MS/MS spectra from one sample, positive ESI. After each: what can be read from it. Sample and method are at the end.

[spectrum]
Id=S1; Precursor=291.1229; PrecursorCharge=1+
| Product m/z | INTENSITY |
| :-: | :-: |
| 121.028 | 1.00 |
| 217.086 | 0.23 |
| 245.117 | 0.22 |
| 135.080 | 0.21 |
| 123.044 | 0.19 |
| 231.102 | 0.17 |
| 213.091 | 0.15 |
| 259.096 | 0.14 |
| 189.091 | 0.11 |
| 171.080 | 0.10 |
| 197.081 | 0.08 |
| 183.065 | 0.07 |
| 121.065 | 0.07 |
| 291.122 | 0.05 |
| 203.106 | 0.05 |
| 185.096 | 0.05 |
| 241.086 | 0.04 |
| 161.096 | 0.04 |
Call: Composition C16H19O5+; not identified further. Retention time: 6.9 min.
Annotated peaks: 121.028: C7H5O2+; 121.065: C8H9O+; 123.044: C7H7O2+; 135.080: C9H11O+; 171.080: C12H11O+; 183.065: C9H11O4+; 185.096: C13H13O+; 189.091: C12H13O2+; 197.081: C10H13O4+ loss of C6H6O; 203.106: C13H15O2+ loss of C3H4O3; 213.091: C14H13O2+ loss of C2H6O3; 217.086: C13H13O3+ loss of C3H6O2; 231.102: C14H15O3+ loss of C2H4O2; 245.117: C15H17O3+ loss of CH2O2; 259.096: C15H15O4+ loss of CH4O; 291.122: precursor

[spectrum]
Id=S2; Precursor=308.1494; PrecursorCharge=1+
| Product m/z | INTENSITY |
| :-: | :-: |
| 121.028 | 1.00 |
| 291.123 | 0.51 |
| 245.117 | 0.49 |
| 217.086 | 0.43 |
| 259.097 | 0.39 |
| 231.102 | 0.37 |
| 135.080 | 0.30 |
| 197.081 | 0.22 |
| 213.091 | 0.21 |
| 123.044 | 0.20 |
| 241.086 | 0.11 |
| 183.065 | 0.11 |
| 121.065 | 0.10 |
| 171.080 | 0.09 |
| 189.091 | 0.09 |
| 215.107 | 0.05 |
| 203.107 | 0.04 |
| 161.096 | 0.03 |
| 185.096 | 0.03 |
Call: Ion C16H22NO5+, likely [M+NH4]+ of C16H18O5; structure open. Retention time: 6.9 min.
Annotated peaks: 121.028: C7H5O2+; 121.065: C8H9O+; 123.044: C7H7O2+; 135.080: C9H11O+; 171.080: C12H11O+; 183.065: C9H11O4+; 189.091: C12H13O2+; 197.081: C10H13O4+; 213.091: C14H13O2+ loss of C2H9NO3; 215.107: C14H15O2+ loss of C2H7NO3; 217.086: C13H13O3+ loss of C3H9NO2; 231.102: C14H15O3+ loss of C2H7NO2; 241.086: C15H13O3+ loss of CH9NO2; 245.117: C15H17O3+ loss of CH5NO2; 259.097: C15H15O4+ loss of CH7NO; 291.123: C16H19O5+ loss of NH3

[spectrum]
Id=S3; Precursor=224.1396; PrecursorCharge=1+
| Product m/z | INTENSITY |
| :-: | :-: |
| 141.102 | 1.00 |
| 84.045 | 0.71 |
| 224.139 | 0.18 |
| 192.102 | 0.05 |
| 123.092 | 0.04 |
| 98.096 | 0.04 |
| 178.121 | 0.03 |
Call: Tentative composition C11H18N3O2+. Retention time: 6.9 min.
Annotated peaks: 84.045: C4H6NO+; 141.102: C7H13N2O+ loss of C4H5NO; 224.139: precursor

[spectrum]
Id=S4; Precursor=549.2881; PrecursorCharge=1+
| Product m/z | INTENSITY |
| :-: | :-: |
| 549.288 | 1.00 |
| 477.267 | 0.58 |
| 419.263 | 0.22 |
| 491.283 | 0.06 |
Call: Ion C24H46NaO12+, likely [M+Na]+ of C24H46O12; structure open. Another ion of the same compound would help confirm this. Retention time: 6.9 min.
Annotated peaks: 477.267: C21H42NaO10+ loss of C3H4O2; 491.283: C22H44NaO10+ loss of C2H2O2; 549.288: precursor

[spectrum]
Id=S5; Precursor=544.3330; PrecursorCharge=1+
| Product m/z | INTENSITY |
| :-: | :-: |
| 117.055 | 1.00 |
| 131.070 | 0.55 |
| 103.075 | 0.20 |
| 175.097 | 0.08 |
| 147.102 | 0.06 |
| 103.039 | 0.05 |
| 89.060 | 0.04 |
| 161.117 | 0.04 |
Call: Ion C24H50NO12+, likely [M+NH4]+ of C24H46O12; structure open. Retention time: 6.9 min.
Annotated peaks: 103.039: C4H7O3+; 103.075: C5H11O2+; 117.055: C5H9O3+; 131.070: C6H11O3+; 147.102: C7H15O3+; 175.097: C8H15O4+

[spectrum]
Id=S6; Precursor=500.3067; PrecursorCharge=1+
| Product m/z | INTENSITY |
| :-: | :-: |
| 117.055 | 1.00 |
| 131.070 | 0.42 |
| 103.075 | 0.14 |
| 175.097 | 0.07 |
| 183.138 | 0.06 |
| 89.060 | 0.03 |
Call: Ion C22H46NO11+, likely [M+NH4]+ of C22H42O11; structure open. Retention time: 6.9 min.
Annotated peaks: 103.075: C5H11O2+; 117.055: C5H9O3+; 131.070: C6H11O3+; 175.097: C8H15O4+; 183.138: C11H19O2+

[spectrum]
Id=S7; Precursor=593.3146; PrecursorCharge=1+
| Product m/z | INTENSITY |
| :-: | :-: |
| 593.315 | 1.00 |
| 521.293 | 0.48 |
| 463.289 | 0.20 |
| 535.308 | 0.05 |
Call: Ion C26H50NaO13+, likely [M+Na]+ of C26H50O13; structure open. Likely class: Carboxylic acids and derivatives. Another ion of the same compound would help confirm this. Retention time: 7.0 min.
Annotated peaks: 463.289: C21H44NaO9+; 521.293: C23H46NaO11+ loss of C3H4O2; 535.308: C24H48NaO11+ loss of C2H2O2; 593.315: precursor

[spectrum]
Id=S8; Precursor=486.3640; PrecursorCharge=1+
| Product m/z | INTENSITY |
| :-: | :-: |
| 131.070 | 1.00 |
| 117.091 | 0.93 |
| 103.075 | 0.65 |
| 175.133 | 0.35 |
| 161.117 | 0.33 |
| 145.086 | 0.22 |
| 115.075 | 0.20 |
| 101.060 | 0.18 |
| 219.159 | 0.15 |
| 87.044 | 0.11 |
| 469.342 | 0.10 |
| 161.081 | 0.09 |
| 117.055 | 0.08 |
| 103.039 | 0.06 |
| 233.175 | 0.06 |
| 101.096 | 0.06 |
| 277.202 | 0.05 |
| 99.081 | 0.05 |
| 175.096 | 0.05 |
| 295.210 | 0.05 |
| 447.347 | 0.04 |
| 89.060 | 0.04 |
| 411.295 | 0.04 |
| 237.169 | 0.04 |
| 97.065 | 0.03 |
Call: Ion C23H52NO9+, likely [M+NH4]+ of C23H48O9; structure open. Retention time: 7.0 min.
Annotated peaks: 87.044: C4H7O2+; 99.081: C6H11O+; 101.060: C5H9O2+; 101.096: C6H13O+; 103.039: C4H7O3+; 103.075: C5H11O2+; 115.075: C6H11O2+; 117.055: C5H9O3+; 117.091: C6H13O2+; 131.070: C6H11O3+; 145.086: C7H13O3+; 161.081: C7H13O4+; 161.117: C8H17O3+; 175.096: C8H15O4+; 175.133: C9H19O3+; 219.159: C11H23O4+; 233.175: C12H25O4+

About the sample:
Source given for the study: environmental samples
Mass spectrometer: Q Exactive
Extract: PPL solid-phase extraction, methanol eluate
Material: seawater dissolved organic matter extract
Setting: dark incubation experiment
Project: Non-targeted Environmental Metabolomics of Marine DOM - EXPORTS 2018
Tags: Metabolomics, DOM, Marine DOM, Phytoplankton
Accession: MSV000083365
